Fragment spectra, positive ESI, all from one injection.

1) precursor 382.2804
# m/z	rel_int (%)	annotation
75.0444	2
79.0545	1
87.0441	1
87.0806	2
97.0649	19	C6H9O+
99.0805	2
101.0963	1
115.0755	100	C6H11O2+
117.0550	1
117.0911	22	C6H13O2+
131.0705	3
132.0739	1
133.0863	1
173.1176	5	C9H17O3+
175.1331	8	C9H19O3+
191.1281	2
231.1587	3
233.1748	2
271.1920	1
287.1287	1
301.1440	2
305.1390	1
319.1548	2
329.1389	2
329.1764	2
347.1494	4
347.1870	2
365.1603	4
365.1986	1
382.2787	2	precursor
Result: Likely formula C18H36O7 ([M+NH4]+, ion C18H40NO7+). It comes off at 6.4 min.
Ranked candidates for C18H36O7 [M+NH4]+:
- CC(O)COC(C)COC(C)COC(C)COC(C)COCC1CO1 (in silico) 7%
- CC(O)COC(C)COCC(C)OCC(C)OCC1COC(C)(C)O1 4%
- CC(=O)COCC(C)OCC(C)OCC(C)OCC(C)OCC(C)O (in silico) 3%
- not listed 86%

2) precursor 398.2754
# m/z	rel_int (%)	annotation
85.0649	2
103.0755	12	C5H11O2+
107.0857	1
115.0755	4
117.0548	13	C5H9O3+
117.0912	10	C6H13O2+
119.0859	1
131.0705	100	C6H11O3+
139.0755	1
175.1332	4
189.1124	4	C9H17O4+
215.1080	1
229.1251	1
243.1019	2
257.1174	2
285.1130	1
285.1490	2
289.1438	2
299.1650	2
303.1231	3
303.1594	2
317.1388	3
317.1750	3
321.1342	2
327.1592	2
335.1494	3
335.1863	2
345.1330	2
345.1703	4
349.1282	2
354.2179	1
363.1438	6
363.1814	5
381.1500	3
381.1931	3
381.2493	4	C18H37O8+ (loss of NH3)
Result: Likely formula C18H36O8 ([M+NH4]+, ion C18H40NO8+). Class: Organooxygen compounds. It comes off at 6.3 min.
Ranked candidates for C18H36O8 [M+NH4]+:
- CC(O)COC(C)COC(C)COC(C)COC(C)COC(C)C(=O)O (in silico) 14%
- CC(O)COC(C)COC(C)COC(C)C(=O)OC(C)COC(C)CO 5%
- not listed 81%

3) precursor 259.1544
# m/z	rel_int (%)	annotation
79.0546	11	C6H7+ (loss of C7H16O5)
81.0702	10	C6H9+ (loss of C7H14O5)
83.0859	18	C6H11+ (loss of C7H12O5)
93.0701	13	C7H9+ (loss of C6H14O5)
95.0493	4
95.0858	6	C7H11+ (loss of C6H12O5)
97.1014	72	C7H13+ (loss of C6H10O5)
107.0858	30	C8H11+ (loss of C5H12O5)
109.1014	6	C8H13+ (loss of C5H10O5)
111.0807	5	C7H11O+ (loss of C6H12O4)
121.0650	6	C8H9O+ (loss of C5H14O4)
121.1016	5	C9H13+ (loss of C4H10O5)
125.0964	100	C8H13O+ (loss of C5H10O4)
135.0807	24	C9H11O+ (loss of C4H12O4)
143.0857	4	C11H11+ (loss of C2H12O5)
143.1069	4
145.1017	4	C11H13+ (loss of C2H10O5)
149.0601	4
149.0965	4
153.0913	20	C9H13O2+ (loss of C4H10O3)
157.1018	6	C12H13+ (loss of CH10O5)
157.1224	5	C9H17O2+ (loss of C4H6O3)
167.0712	4
171.1025	12	C9H15O3+ (loss of C4H8O2)
171.1177	5
181.0866	5	C10H13O3+ (loss of C3H10O2)
185.0959	4
185.1321	5
189.1126	45	C9H17O4+ (loss of C4H6O)
199.1134	6
203.1281	42	C10H19O4+ (loss of C3H4O)
213.0928	5
213.1286	7
241.0860	16
241.1229	9
259.1555	40	precursor
Result: Composition C13H23O5+; not identified further. It comes off at 6.2 min.

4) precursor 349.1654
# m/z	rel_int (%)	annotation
81.0703	26	C6H9+
105.0701	25	C8H9+
107.0858	31	C8H11+
109.0650	30	C7H9O+
119.0858	32	C9H11+
133.1016	28	C10H13+
135.0807	25	C9H11O+
145.1018	30	C11H13+
147.0810	27	C10H11O+
151.0758	30	C9H11O2+ (loss of C10H14O4)
157.1016	33	C12H13+ (loss of C7H12O6)
159.1172	32	C12H15+ (loss of C7H10O6)
161.0965	28	C11H13O+ (loss of C8H12O5)
171.1171	33	C13H15+ (loss of C6H10O6)
173.0967	25	C12H13O+ (loss of C7H12O5)
185.1328	25	C14H17+ (loss of C5H8O6)
187.1122	30	C13H15O+ (loss of C6H10O5)
197.1326	31	C15H17+ (loss of C4H8O6)
199.1120	26	C14H15O+ (loss of C5H10O5)
203.1070	28	C13H15O2+ (loss of C6H10O4)
215.1069	26	C14H15O2+ (loss of C5H10O4)
225.1281	33	C16H17O+ (loss of C3H8O5)
229.1225	41	C15H17O2+ (loss of C4H8O4)
243.1387	40	C16H19O2+ (loss of C3H6O4)
257.1543	52	C17H21O2+ (loss of C2H4O4)
267.1384	25	C18H19O2+ (loss of CH6O4)
271.1341	34	C17H19O3+ (loss of C2H6O3)
285.1494	71	C18H21O3+ (loss of CH2O2 + H2O)
285.1850	26
289.1445	34	C17H21O4+ (loss of C2H4O2)
303.1599	68	C18H23O4+ (loss of CH2O2)
313.1441	43	C19H21O4+ (loss of 2 H2O)
313.1808	33
331.1553	80	C19H23O5+ (loss of H2O)
331.1913	39
349.1656	100	precursor
Result: Likely formula C19H24O6 ([M+H]+, ion C19H25O6+). It comes off at 6.2 min.

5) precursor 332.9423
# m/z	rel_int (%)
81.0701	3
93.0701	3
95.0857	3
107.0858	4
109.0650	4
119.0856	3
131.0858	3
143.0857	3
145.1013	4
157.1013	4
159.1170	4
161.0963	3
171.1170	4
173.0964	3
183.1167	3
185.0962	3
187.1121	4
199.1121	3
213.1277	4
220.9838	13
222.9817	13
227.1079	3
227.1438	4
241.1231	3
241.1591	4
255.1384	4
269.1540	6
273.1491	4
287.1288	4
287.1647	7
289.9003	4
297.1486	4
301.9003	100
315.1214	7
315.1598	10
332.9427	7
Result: Unknown. It comes off at 6.3 min.

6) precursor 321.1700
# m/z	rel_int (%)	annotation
81.0702	15	C6H9+
93.0701	16	C7H9+
95.0857	16	C7H11+
105.0700	15	C8H9+
107.0856	19	C8H11+
119.0857	19	C9H11+
121.1014	15	C9H13+
123.0806	15	C8H11O+ (loss of C10H14O4)
133.1013	19	C10H13+ (loss of C8H12O5)
145.1013	18	C11H13+ (loss of C7H12O5)
149.0963	16	C10H13O+ (loss of C8H12O4)
151.0756	16	C9H11O2+ (loss of C9H14O3)
157.1015	17	C12H13+ (loss of C6H12O5)
159.0806	15	C11H11O+ (loss of C7H14O4)
159.1171	20	C12H15+ (loss of C6H10O5)
161.0963	16	C11H13O+ (loss of C7H12O4)
171.1170	18	C13H15+ (loss of C5H10O5)
173.0963	19	C12H13O+ (loss of C6H12O4)
173.1328	16	C13H17+ (loss of C5H8O5)
175.1122	17	C12H15O+ (loss of C6H10O4)
187.1120	20	C13H15O+ (loss of C5H10O4)
201.1276	19	C14H17O+ (loss of C4H8O4)
215.1076	22	C14H15O2+ (loss of C4H10O3)
215.1438	21	C15H19O+ (loss of C3H6O4)
229.1227	23	C15H17O2+ (loss of C3H8O3)
235.1330	15	C14H19O3+ (loss of C4H6O2)
243.1382	29	C16H19O2+ (loss of C2H6O3)
257.1542	34	C17H21O2+ (loss of CH2O2 + H2O)
261.1135	15	C15H17O4+ (loss of C3H8O)
261.1493	25	C16H21O3+ (loss of C2H4O2)
275.1285	18	C16H19O4+ (loss of C2H6O)
275.1647	30	C17H23O3+ (loss of CH2O2)
285.1489	32	C18H21O3+ (loss of 2 H2O)
303.1244	16
303.1599	63	C18H23O4+ (loss of H2O)
321.1703	100	precursor
Result: Likely formula C18H24O5 ([M+H]+, ion C18H25O5+). It comes off at 6.5 min.

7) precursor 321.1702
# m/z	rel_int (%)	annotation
81.0703	19	C6H9+
105.0701	21	C8H9+
107.0857	28	C8H11+
109.0650	23	C7H9O+
119.0859	31	C9H11+
121.1014	24	C9H13+
123.0809	20	C8H11O+ (loss of C10H14O4)
133.1014	26	C10H13+ (loss of C8H12O5)
145.1015	29	C11H13+ (loss of C7H12O5)
149.0964	26	C10H13O+ (loss of C8H12O4)
157.1014	28	C12H13+ (loss of C6H12O5)
159.1172	27	C12H15+ (loss of C6H10O5)
161.0964	23	C11H13O+ (loss of C7H12O4)
171.1171	29	C13H15+ (loss of C5H10O5)
173.0964	32	C12H13O+ (loss of C6H12O4)
173.1328	22	C13H17+ (loss of C5H8O5)
175.1122	24	C12H15O+ (loss of C6H10O4)
187.1120	24	C13H15O+ (loss of C5H10O4)
201.0909	24	C13H13O2+ (loss of C5H12O3)
201.1277	26	C14H17O+ (loss of C4H8O4)
215.1079	24	C14H15O2+ (loss of C4H10O3)
215.1438	29	C15H19O+ (loss of C3H6O4)
229.1230	30	C15H17O2+ (loss of C3H8O3)
229.1588	24	C16H21O+ (loss of C2H4O4)
243.1025	20	C15H15O3+ (loss of C3H10O2)
243.1388	30	C16H19O2+ (loss of C2H6O3)
257.1185	26	C16H17O3+ (loss of C2H8O2)
257.1542	53	C17H21O2+ (loss of CH2O2 + H2O)
261.1480	29	C16H21O3+ (loss of C2H4O2)
275.1291	23	C16H19O4+ (loss of C2H6O)
275.1647	50	C17H23O3+ (loss of CH2O2)
285.1495	40	C18H21O3+ (loss of 2 H2O)
289.1173	26
303.1242	28
303.1602	79	C18H23O4+ (loss of H2O)
321.1709	100	precursor
Result: Likely formula C18H24O5 ([M+H]+, ion C18H25O5+). It comes off at 6.3 min.

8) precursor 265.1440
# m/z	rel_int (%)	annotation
81.0702	10	C6H9+ (loss of C9H12O4)
83.0858	21	C6H11+ (loss of C9H10O4)
87.0443	9	C4H7O2+ (loss of C11H14O2)
89.0599	100
101.0963	58	C6H13O+ (loss of C9H8O3)
103.0755	10	C5H11O2+ (loss of C10H10O2)
105.0702	11	C8H9+ (loss of C7H12O4)
107.0858	12	C8H11+ (loss of C7H10O4)
109.0652	9	C7H9O+ (loss of C8H12O3)
119.0858	13	C9H11+ (loss of C6H10O4)
121.1015	9	C9H13+ (loss of C6H8O4)
131.0858	11	C10H11+ (loss of C5H10O4)
133.0862	12
133.1014	9	C10H13+ (loss of C5H8O4)
135.0808	9	C9H11O+ (loss of C6H10O3)
145.1017	11	C11H13+ (loss of C4H8O4)
145.1226	19	C8H17O2+ (loss of C7H4O2)
147.1172	10	C11H15+ (loss of C4H6O4)
159.0809	9	C11H11O+ (loss of C4H10O3)
159.1171	17	C12H15+ (loss of C3H6O4)
161.0602	9	C10H9O2+ (loss of C5H12O2)
161.0963	10	C11H13O+ (loss of C4H8O3)
163.0758	14	C10H11O2+ (loss of C5H10O2)
173.0965	10	C12H13O+ (loss of C3H8O3)
187.1122	18	C13H15O+ (loss of C2H6O3)
189.1490	14
191.0706	57	C11H11O3+ (loss of C4H10O)
191.1066	9	C12H15O2+ (loss of C3H6O2)
201.1278	14	C14H17O+ (loss of CH2O2 + H2O)
205.0859	10	C12H13O3+ (loss of C3H8O)
205.1226	18	C13H17O2+ (loss of C2H4O2)
209.0813	9	C11H13O4+ (loss of C4H8)
219.1381	20	C14H19O2+ (loss of CH2O2)
229.1229	22	C15H17O2+ (loss of 2 H2O)
247.1333	47	C15H19O3+ (loss of H2O)
265.1445	43	precursor
Result: Composition C15H21O4+; not identified further. It comes off at 6.2 min.

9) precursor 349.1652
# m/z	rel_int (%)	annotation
81.0702	32	C6H9+
95.0857	38	C7H11+
105.0701	32	C8H9+
107.0857	43	C8H11+
109.0649	33	C7H9O+
109.1013	29	C8H13+
119.0857	40	C9H11+
133.0651	31	C9H9O+
133.1013	30	C10H13+
135.0805	30	C9H11O+
145.1014	37	C11H13+
147.0806	29	C10H11O+
151.0755	32	C9H11O2+ (loss of C10H14O4)
157.1012	34	C12H13+ (loss of C7H12O6)
159.1174	29	C12H15+ (loss of C7H10O6)
161.0961	31	C11H13O+ (loss of C8H12O5)
171.1173	35	C13H15+ (loss of C6H10O6)
173.0962	29	C12H13O+ (loss of C7H12O5)
187.1119	31	C13H15O+ (loss of C6H10O5)
211.1125	30	C15H15O+ (loss of C4H10O5)
225.1284	30	C16H17O+ (loss of C3H8O5)
229.1222	30	C15H17O2+ (loss of C4H8O4)
239.1435	30	C17H19O+ (loss of C2H6O5)
243.1383	46	C16H19O2+ (loss of C3H6O4)
257.1541	42	C17H21O2+ (loss of C2H4O4)
271.1335	42	C17H19O3+ (loss of C2H6O3)
285.1491	65	C18H21O3+ (loss of CH2O2 + H2O)
285.1852	33
289.1447	30	C17H21O4+ (loss of C2H4O2)
299.1024	40
303.1600	66	C18H23O4+ (loss of CH2O2)
313.1441	46	C19H21O4+ (loss of 2 H2O)
313.1803	35
331.1545	95	C19H23O5+ (loss of H2O)
331.1913	49
349.1657	100	precursor
Result: Composition C19H25O6+; not identified further. It comes off at 6.5 min.

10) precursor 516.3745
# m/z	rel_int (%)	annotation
75.0444	14	C3H7O2+
87.0443	4	C4H7O2+
89.0599	26	C4H9O2+
95.0492	4	C6H7O+
97.0651	8	C6H9O+
99.0444	4	C5H7O2+
99.0806	8	C6H11O+
101.0599	5	C5H9O2+
101.0964	5	C6H13O+
103.0756	7	C5H11O2+
105.0700	4
107.0857	5	C8H11+
109.0650	4
113.0600	7	C6H9O2+
115.0755	22	C6H11O2+
117.0548	30	C5H9O3+
117.0912	100	C6H13O2+
119.0855	4
121.0649	4
131.0704	6	C6H11O3+
133.0861	53	C6H13O3+
147.1018	5	C7H15O3+
155.1068	5	C9H15O2+
159.0808	4
161.0812	4
173.1178	7	C9H17O3+
175.1332	43	C9H19O3+
191.1280	13	C9H19O4+
215.1278	16	C11H19O4+
216.1315	12
217.1347	8
233.1755	10	C12H25O4+
249.1696	7	C12H25O5+
307.2121	5
481.2076	4
499.3469	9	C24H51O10+ (loss of NH3)
Result: Likely formula C24H50O10 ([M+NH4]+, ion C24H54NO10+). Class: Organooxygen compounds. It comes off at 6.6 min.

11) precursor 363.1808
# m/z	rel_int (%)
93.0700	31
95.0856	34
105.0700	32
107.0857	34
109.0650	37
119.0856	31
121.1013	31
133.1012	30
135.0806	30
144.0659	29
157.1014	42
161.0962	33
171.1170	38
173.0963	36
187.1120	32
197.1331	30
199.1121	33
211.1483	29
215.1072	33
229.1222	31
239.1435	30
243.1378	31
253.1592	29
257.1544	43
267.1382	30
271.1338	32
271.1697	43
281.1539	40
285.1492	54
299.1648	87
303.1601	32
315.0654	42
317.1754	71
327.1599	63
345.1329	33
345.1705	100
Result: Unassigned. It comes off at 6.5 min.

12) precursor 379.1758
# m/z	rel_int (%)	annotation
107.0858	24	C8H11+
109.0649	23	C7H9O+
113.0599	100	C6H9O2+
119.0859	22	C9H11+
123.0809	19	C8H11O+
133.1013	18	C10H13+
145.1014	24	C11H13+
157.1017	26	C12H13+
159.0810	20	C11H11O+
159.1172	19	C12H15+
161.0966	22	C11H13O+
171.1171	24	C13H15+
173.0965	22	C12H13O+
185.0963	20	C13H13O+ (loss of C7H14O6)
187.1125	21	C13H15O+ (loss of C7H12O6)
199.1119	19	C14H15O+ (loss of C6H12O6)
203.1070	19	C13H15O2+ (loss of C7H12O5)
213.1277	21	C15H17O+ (loss of C5H10O6)
215.1071	21	C14H15O2+ (loss of C6H12O5)
227.1078	20	C15H15O2+ (loss of C5H12O5)
255.1387	35	C17H19O2+ (loss of C3H8O5)
259.1331	21	C16H19O3+ (loss of C4H8O4)
269.1541	33	C18H21O2+ (loss of C2H6O5)
273.1493	26	C17H21O3+ (loss of C3H6O4)
283.1339	21	C18H19O3+ (loss of C2H8O4)
287.1289	23	C17H19O4+ (loss of C3H8O3)
287.1648	21	C18H23O3+ (loss of C2H4O4)
297.1493	30	C19H21O3+ (loss of CH6O4)
301.1442	32	C18H21O4+ (loss of C2H6O3)
315.1600	51	C19H23O4+ (loss of CH2O2 + H2O)
319.1554	19	C18H23O5+ (loss of C2H4O2)
325.1436	22	C20H21O4+ (loss of 3 H2O)
333.1709	33	C19H25O5+ (loss of CH2O2)
343.1549	38	C20H23O5+ (loss of 2 H2O)
361.1658	57	C20H25O6+ (loss of H2O)
379.1767	75	precursor
Result: Likely formula C20H26O7 ([M+H]+, ion C20H27O7+). It comes off at 6.2 min.

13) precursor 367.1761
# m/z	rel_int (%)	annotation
81.0702	1
97.0650	2
99.0807	6	C6H11O+
101.0963	4
115.0756	10	C6H11O2+
117.0912	100	C6H13O2+
157.1226	2
175.1333	30	C9H19O3+ (loss of C10H8O4)
193.1434	1
233.1752	6
349.1650	1
Result: Best ion formula, uncertain: C19H27O7+. It comes off at 6.2 min.

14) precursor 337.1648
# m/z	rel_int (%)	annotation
93.0701	31	C7H9+
95.0858	34	C7H11+
105.0700	29	C8H9+
107.0856	33	C8H11+
109.0650	34	C7H9O+
111.0806	30	C7H11O+
119.0857	39	C9H11+
121.1014	31	C9H13+
123.0806	34	C8H11O+
133.1013	34	C10H13+
145.1013	48	C11H13+ (loss of C7H12O6)
157.1014	35	C12H13+ (loss of C6H12O6)
159.1170	47	C12H15+ (loss of C6H10O6)
161.0964	38	C11H13O+ (loss of C7H12O5)
171.1170	45	C13H15+ (loss of C5H10O6)
173.0965	36	C12H13O+ (loss of C6H12O5)
175.1118	41	C12H15O+ (loss of C6H10O5)
185.1328	36	C14H17+ (loss of C4H8O6)
189.1275	31	C13H17O+ (loss of C5H8O5)
199.1120	30	C14H15O+ (loss of C4H10O5)
203.1067	32	C13H15O2+ (loss of C5H10O4)
213.1276	41	C15H17O+ (loss of C3H8O5)
217.1226	37	C14H17O2+ (loss of C4H8O4)
227.1435	39	C16H19O+ (loss of C2H6O5)
231.1384	54	C15H19O2+ (loss of C3H6O4)
245.1176	33	C15H17O3+ (loss of C3H8O3)
245.1536	49	C16H21O2+ (loss of C2H4O4)
255.1386	35	C17H19O2+ (loss of CH6O4)
259.1328	51	C16H19O3+ (loss of C2H6O3)
273.1491	96	C17H21O3+ (loss of CH2O2 + H2O)
277.1442	37	C16H21O4+ (loss of C2H4O2)
291.1597	58	C17H23O4+ (loss of CH2O2)
301.1440	61	C18H21O4+ (loss of 2 H2O)
319.1553	98	C18H23O5+ (loss of H2O)
319.1902	29
337.1645	100	precursor
Result: Likely formula C18H24O6 ([M+H]+, ion C18H25O6+). It comes off at 6.5 min.

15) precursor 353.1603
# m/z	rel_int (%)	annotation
89.0601	61	C4H9O2+
93.0701	46	C7H9+
103.0392	100	C4H7O3+
107.0858	65	C8H11+
109.0651	60	C7H9O+
119.0859	58	C9H11+
123.0809	45	C8H11O+
133.1016	59	C10H13+
135.0807	43	C9H11O+
145.1016	55	C11H13+
149.0966	49	C10H13O+
151.0760	46	C9H11O2+
159.1174	56	C12H15+ (loss of C6H10O7)
161.0966	53	C11H13O+ (loss of C7H12O6)
173.0966	53	C12H13O+ (loss of C6H12O6)
175.1122	48	C12H15O+ (loss of C6H10O6)
187.1122	67	C13H15O+ (loss of C5H10O6)
189.0916	47	C12H13O2+ (loss of C6H12O5)
201.1279	53	C14H17O+ (loss of C4H8O6)
215.1074	57	C14H15O2+ (loss of C4H10O5)
229.1232	71	C15H17O2+ (loss of C3H8O5)
243.1387	63	C16H19O2+ (loss of C2H6O5)
247.1332	58	C15H19O3+ (loss of C3H6O4)
257.1183	61	C16H17O3+ (loss of C2H8O4)
261.1493	53	C16H21O3+ (loss of C2H4O4)
271.1337	60	C17H19O3+ (loss of CH6O4)
275.1289	84	C16H19O4+ (loss of C2H6O3)
289.1443	96	C17H21O4+ (loss of CH2O2 + H2O)
289.1803	43
293.1392	45	C16H21O5+ (loss of C2H4O2)
307.1552	73	C17H23O5+ (loss of CH2O2)
317.1393	75	C18H21O5+ (loss of 2 H2O)
317.1756	55
335.1499	97	C18H23O6+ (loss of H2O)
335.1867	50
353.1592	81	precursor
Result: Likely formula C18H24O7 ([M+H]+, ion C18H25O7+). It comes off at 6.2 min.

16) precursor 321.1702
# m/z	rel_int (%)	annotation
81.0701	21	C6H9+
95.0856	21	C7H11+
105.0701	19	C8H9+
107.0857	25	C8H11+
109.0650	21	C7H9O+
109.1013	22	C8H13+
119.0857	28	C9H11+
121.1014	18	C9H13+
123.0806	21	C8H11O+ (loss of C10H14O4)
133.1014	26	C10H13+ (loss of C8H12O5)
145.1014	26	C11H13+ (loss of C7H12O5)
149.0964	20	C10H13O+ (loss of C8H12O4)
151.0756	19	C9H11O2+ (loss of C9H14O3)
157.1013	21	C12H13+ (loss of C6H12O5)
159.1170	24	C12H15+ (loss of C6H10O5)
161.0964	23	C11H13O+ (loss of C7H12O4)
171.1171	25	C13H15+ (loss of C5H10O5)
173.0964	24	C12H13O+ (loss of C6H12O4)
173.1326	25	C13H17+ (loss of C5H8O5)
175.1121	19	C12H15O+ (loss of C6H10O4)
187.1119	26	C13H15O+ (loss of C5H10O4)
197.1328	22	C15H17+ (loss of C3H8O5)
201.0913	24	C13H13O2+ (loss of C5H12O3)
201.1278	20	C14H17O+ (loss of C4H8O4)
215.1075	24	C14H15O2+ (loss of C4H10O3)
215.1433	24	C15H19O+ (loss of C3H6O4)
229.1225	22	C15H17O2+ (loss of C3H8O3)
243.1384	30	C16H19O2+ (loss of C2H6O3)
257.1539	44	C17H21O2+ (loss of CH2O2 + H2O)
261.1492	39	C16H21O3+ (loss of C2H4O2)
275.1288	20	C16H19O4+ (loss of C2H6O)
275.1646	42	C17H23O3+ (loss of CH2O2)
285.1492	37	C18H21O3+ (loss of 2 H2O)
303.1239	25
303.1599	78	C18H23O4+ (loss of H2O)
321.1706	100	precursor
Result: Likely formula C18H24O5 ([M+H]+, ion C18H25O5+). It comes off at 6.4 min.

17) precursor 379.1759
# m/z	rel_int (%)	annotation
81.0701	20	C6H9+
93.0700	21	C7H9+
105.0700	21	C8H9+
107.0858	30	C8H11+
109.0649	24	C7H9O+
113.0599	100	C6H9O2+
119.0858	28	C9H11+
123.0806	20	C8H11O+
135.0807	21	C9H11O+
145.1012	25	C11H13+
157.1013	29	C12H13+
159.1173	25	C12H15+
171.1169	28	C13H15+
173.0963	25	C12H13O+
177.0914	21	C11H13O2+
187.1116	22	C13H15O+ (loss of C7H12O6)
197.1329	21	C15H17+ (loss of C5H10O7)
199.1120	21	C14H15O+ (loss of C6H12O6)
213.1280	23	C15H17O+ (loss of C5H10O6)
215.1077	21	C14H15O2+ (loss of C6H12O5)
241.1221	23	C16H17O2+ (loss of C4H10O5)
255.1379	33	C17H19O2+ (loss of C3H8O5)
259.1331	21	C16H19O3+ (loss of C4H8O4)
269.1543	33	C18H21O2+ (loss of C2H6O5)
273.1490	25	C17H21O3+ (loss of C3H6O4)
283.1339	23	C18H19O3+ (loss of C2H8O4)
287.1291	23	C17H19O4+ (loss of C3H8O3)
287.1649	31	C18H23O3+ (loss of C2H4O4)
297.1491	36	C19H21O3+ (loss of CH6O4)
301.1439	30	C18H21O4+ (loss of C2H6O3)
315.1599	53	C19H23O4+ (loss of CH2O2 + H2O)
319.1554	22	C18H23O5+ (loss of C2H4O2)
333.1708	35	C19H25O5+ (loss of CH2O2)
343.1549	40	C20H23O5+ (loss of 2 H2O)
361.1653	66	C20H25O6+ (loss of H2O)
379.1756	73	precursor
Result: Likely formula C20H26O7 ([M+H]+, ion C20H27O7+). It comes off at 6.3 min.

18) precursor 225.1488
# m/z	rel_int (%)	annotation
81.0701	3
83.0494	2
85.0286	4
93.0699	3
95.0492	2
95.0856	4
99.0442	5	C5H7O2+ (loss of C8H14O)
105.0700	5	C8H9+ (loss of C5H12O3)
107.0856	6	C8H11+ (loss of C5H10O3)
109.0649	3
109.1013	4	C8H13+ (loss of C5H8O3)
119.0857	5	C9H11+ (loss of C4H10O3)
121.1013	100	C9H13+ (loss of C4H8O3)
123.0805	5	C8H11O+ (loss of C5H10O2)
123.1169	5	C9H15+ (loss of C4H6O3)
125.0963	3
133.1013	3
137.0963	3
139.1118	3
147.0806	3
147.1170	3
149.0963	9	C10H13O+ (loss of C3H8O2)
151.0755	3
161.0965	2
161.1327	13	C12H17+ (loss of CH2O2 + H2O)
165.0911	6	C10H13O2+ (loss of C3H8O)
165.1274	3
167.1068	4
179.1070	3
179.1431	9	C12H19O+ (loss of CH2O2)
183.1382	3
189.1275	3
193.0861	3
207.1017	3
207.1382	38	C13H19O2+ (loss of H2O)
225.1484	22	precursor
Result: Likely formula C13H20O3 ([M+H]+, ion C13H21O3+). It comes off at 6.6 min.

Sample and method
Source given for the study: environmental samples
Acquired on: Q Exactive
Preparation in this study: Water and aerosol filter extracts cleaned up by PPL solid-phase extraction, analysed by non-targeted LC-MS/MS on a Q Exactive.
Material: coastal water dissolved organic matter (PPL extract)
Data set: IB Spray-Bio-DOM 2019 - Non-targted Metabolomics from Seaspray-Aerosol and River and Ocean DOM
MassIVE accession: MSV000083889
